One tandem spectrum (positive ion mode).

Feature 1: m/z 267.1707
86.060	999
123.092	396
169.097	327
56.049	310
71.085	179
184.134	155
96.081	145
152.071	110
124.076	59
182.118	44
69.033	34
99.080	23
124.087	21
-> Level 4: C14H23N2O3+. tR 399 s.
Annotated peaks: 184.134 C10H18NO2+ (C4H5NO lost); 182.118 C10H16NO2+ (C4H7NO lost); 169.097 C8H13N2O2+ (C6H10O lost); 152.071 C8H10NO2+; 124.076 C7H10NO+; 123.092 C7H11N2+; 96.081 C6H10N+; 86.060 C4H8NO+; 71.085 C5H11+; 56.049 C3H6N+

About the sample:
Organism or sample type: Burkholderia
MS platform: Orbitrap ID-X
Sample metadata: medium: M20; method: Orbitrap ID-X LC-MS/MS; extract: butanol
Title: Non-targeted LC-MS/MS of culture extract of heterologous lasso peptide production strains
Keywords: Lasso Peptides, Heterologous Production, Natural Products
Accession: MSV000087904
